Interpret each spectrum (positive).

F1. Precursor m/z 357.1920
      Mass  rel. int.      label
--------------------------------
  116.0705         11 C5H10NO2+
  126.0912          7 C7H12NO+
  130.0651        100   C9H8N+
  131.0683          6
  132.1018          6 C6H14NO2+
  167.0815          6 C8H11N2O2+ (C11H14N2O lost)
  169.0971          9 C8H13N2O2+ (C11H12N2O lost)
  170.0597          8 C11H8NO+ (C8H17N3O2 lost)
  186.1236         15 C8H16N3O2+ (C11H9NO lost)
  188.1393          6 C8H18N3O2+ (C11H7NO lost)
  212.1182         11 C13H14N3+ (C6H11NO3 lost)
  226.1184         11 C10H16N3O3+ (C9H9N lost)
  228.1342         70 C10H18N3O3+ (C9H7N lost)
  298.1549         25 C17H20N3O2+ (C2H5NO lost)
  315.1814         27 C17H23N4O2+ (C2H2O lost)
  320.1682          8
  340.1660          7 C19H22N3O3+ (NH3 lost)
  357.1921         60 C19H25N4O3+ (precursor)
Call: C19H25N4O3+; most likely C19H24N4O3 as [M+H]+. No structure assigned. (p = 0.91). It comes off at 143 s.
Possible structures for C19H24N4O3 [M+H]+ (probability): 0.16 CC(=O)NCCCCC1NC(=O)C(Cc2c[nH]c3ccccc23)NC1=O (in silico) | 0.84 not listed

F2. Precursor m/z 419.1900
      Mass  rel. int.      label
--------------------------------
  110.0713          2
  116.0706          5 C5H10NO2+
  120.0806          2
  129.1021          1
  149.0232          2
  159.0917          3 C10H11N2+
  166.0862          3 C9H12NO2+
  188.0702          4 C11H10NO2+
  205.0970          3 C11H13N2O2+
  209.0529          1
  211.1441          1
  215.1025          2 C9H15N2O4+
  274.1183          3 C14H16N3O3+ (C4H12NNaO3 lost)
  306.1058         58 C12H17N3NaO5+ (C6H11NO lost)
  307.1098          3
  320.1238         12 C15H18N3O5+ (C3H10NNaO lost)
  321.1276          1
  419.1899        100 C18H28N4NaO6+ (precursor)
Call: C18H28N4NaO6+; most likely C18H28N4O6 as [M+Na]+. No structure assigned. (p = 0.97). It comes off at 139 s.

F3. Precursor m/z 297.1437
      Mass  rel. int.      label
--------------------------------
  134.0963         62 C9H12N+ (C5H9NO5 lost)
  135.0996          3
  146.0963          3
  174.0913          3
  191.1177          6 C11H15N2O+ (C3H6O4 lost)
  192.1017        100 C11H14NO2+ (C3H7NO3 lost)
  193.1052          6
  193.1333          2
  197.1283         22 C10H17N2O2+ (C4H4O3 lost)
  209.1283         14 C11H17N2O2+ (C3H4O3 lost)
  221.1283          6 C12H17N2O2+ (C2H4O3 lost)
  237.1232          3
  239.1388         78 C12H19N2O3+ (C2H2O2 lost)
  240.1424          4
  251.1388         19 C13H19N2O3+ (CH2O2 lost)
  255.1337         23 C12H19N2O4+ (C2H2O lost)
  279.1337         13 C14H19N2O4+ (H2O lost)
  297.1441         11 C14H21N2O5+ (precursor)
Call: C14H21N2O5+; most likely C14H20N2O5 as [M+H]+. No structure assigned. Likely class: Carboxylic acids and derivatives. (p = 0.99). It comes off at 158 s.
Possible structures for C14H20N2O5 [M+H]+ (probability): 0.11 CC(=O)NC(CCCCn1cccc1C(=O)CO)C(=O)O (in silico) | 0.03 CC(=O)NC(CCCCn1c(C=O)ccc1CO)C(=O)O (in silico) | 0.86 not listed

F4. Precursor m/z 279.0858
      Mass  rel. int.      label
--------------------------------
  120.0807          2
  129.0697          1
  147.0440          2
  149.0233         46 C8H5O3+ (C6H10O3 lost)
  150.0266          2
  185.0596          8 C12H9O2+ (C2H6O4 lost)
  187.0752          2
  191.0701        100 C11H11O3+ (C3H4O3 lost)
  192.0734          6
  201.0545          2
  205.0857          2
  215.0700          1
  219.0651         17 C12H11O4+ (C2H4O2 lost)
  233.0808          2
  243.0651          4
  261.0756         72 C14H13O5+ (H2O lost)
  262.0789          6
  279.0862          3 C14H15O6+ (precursor)
Call: Ion formula C14H15O6+; adduct and structure open. (p = 1.00). It comes off at 152 s.

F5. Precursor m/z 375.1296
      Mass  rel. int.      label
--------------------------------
  115.0389         13  C5H7O3+
  116.0706          4
  181.0437          9
  199.0545         23
  222.0706         17
  227.0494         14
  243.0876        100 C12H11N4O2+ (C5H8O4 lost)
  244.0919          7
  250.0655          6
  285.0981         34 C14H13N4O3+ (C3H6O3 lost)
  297.0992          3
  301.1014         73
  302.1048          8
  329.0963         19
  339.1087         23 C17H15N4O4+ (2 H2O lost)
  357.1195         66 C17H17N4O5+ (H2O lost)
  358.1230          8
  375.1300        100 C17H19N4O6+ (precursor)
Call: C17H19N4O6+; most likely C17H18N4O6 as [M+H]+. No structure assigned. (p = 0.99). It comes off at 145 s.
Possible structures for C17H18N4O6 [M+H]+ (probability): 0.20 Vitamin B2 aldehyde, Cc1cc2nc3c(=O)[nH]c(=O)nc-3n(CC(O)C(O)C(O)C=O)c2cc1C | 0.06 Cc1cc2nc3c(=O)[nH]c(=O)nc-3n(CC3OC(O)C(O)C3O)c2cc1C | 0.74 not listed

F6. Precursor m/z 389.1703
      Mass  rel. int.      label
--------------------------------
  116.0706          9 C5H10NO2+
  120.0807          7  C8H10N+
  128.1069         34 C7H14NO+
  148.0604         14 C5H10NO4+
  210.0911         12 C14H12NO+ (C6H13NO5 lost)
  214.1073         10 C10H16NO4+ (C10H9NO2 lost)
  227.1179         19 C14H15N2O+ (C6H10O5 lost)
  228.1016         13 C14H14NO2+ (C6H11NO4 lost)
  245.1284        100 C14H17N2O2+ (C6H8O4 lost)
  246.1340          9
  255.1127         64 C15H15N2O2+ (C5H10O4 lost)
  257.1282         19 C15H17N2O2+ (C5H8O4 lost)
  307.1439         13 C19H19N2O2+ (CH6O4 lost)
  335.1386         11 C20H19N2O3+ (3 H2O lost)
  343.1650         30 C19H23N2O4+ (CH2O2 lost)
  353.1495         59 C20H21N2O4+ (2 H2O lost)
  354.1530         10
  389.1704         66 C20H25N2O6+ (precursor)
Call: Ion formula C20H25N2O6+; adduct and structure open. (p = 0.99). It comes off at 158 s.

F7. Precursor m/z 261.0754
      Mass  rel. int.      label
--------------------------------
  129.0698          2 C10H9+ (C4H4O5 lost)
  130.0498          1
  143.0491          1
  149.0233         27 C8H5O3+ (C6H8O2 lost)
  150.0266          1
  157.0648          1
  169.0650          1
  169.0859          1
  185.0596         10 C12H9O2+ (C2H4O3 lost)
  187.0754          2 C12H11O2+ (C2H2O3 lost)
  197.0597          1
  198.1124          8
  201.0548          1 C12H9O3+ (C2H4O2 lost)
  215.0702          1 C13H11O3+ (CH2O2 lost)
  215.1178          1
  233.0808          1
  243.0652          4 C14H11O4+ (H2O lost)
  261.0757        100 C14H13O5+ (precursor)
Call: Ion formula C14H13O5+; adduct and structure open. (p = 0.99). It comes off at 152 s.

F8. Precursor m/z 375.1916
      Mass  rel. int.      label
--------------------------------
  116.0705         11 C5H10NO2+
  130.0863         12 C6H12NO2+
  168.0808          8 C12H10N+
  210.0914          9 C14H12NO+ (C6H15NO4 lost)
  215.1389         12 C10H19N2O3+ (C10H8O2 lost)
  243.1341         11 C11H19N2O4+ (C9H8O lost)
  252.1381         13 C17H18NO+ (C3H9NO4 lost)
  273.1594          8 C16H21N2O2+ (C4H6O3 lost)
  285.1597         11 C17H21N2O2+ (C3H6O3 lost)
  294.1489          9 C19H20NO2+ (CH7NO3 lost)
  295.1805          9 C19H23N2O+ (CH4O4 lost)
  297.1595         25 C18H21N2O2+ (C2H6O3 lost)
  312.1592         39 C19H22NO3+ (CH5NO2 lost)
  315.1702        100 C18H23N2O3+ (C2H4O2 lost)
  316.1739          9
  339.1700         28 C20H23N2O3+ (2 H2O lost)
  357.1809         12 C20H25N2O4+ (H2O lost)
  375.1906         39 C20H27N2O5+ (precursor)
Call: C20H27N2O5+; most likely C20H26N2O5 as [M+H]+. No structure assigned. (p = 0.85). It comes off at 157 s.

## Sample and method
Organism: Streptomyces sp.
Acquired on: Q Exactive
This injection: material: culture extract; extract: methanol; time: 14 days; method: C18 reversed phase, positive mode DDA, Q Exactive; medium: ISP-2 agar
Title: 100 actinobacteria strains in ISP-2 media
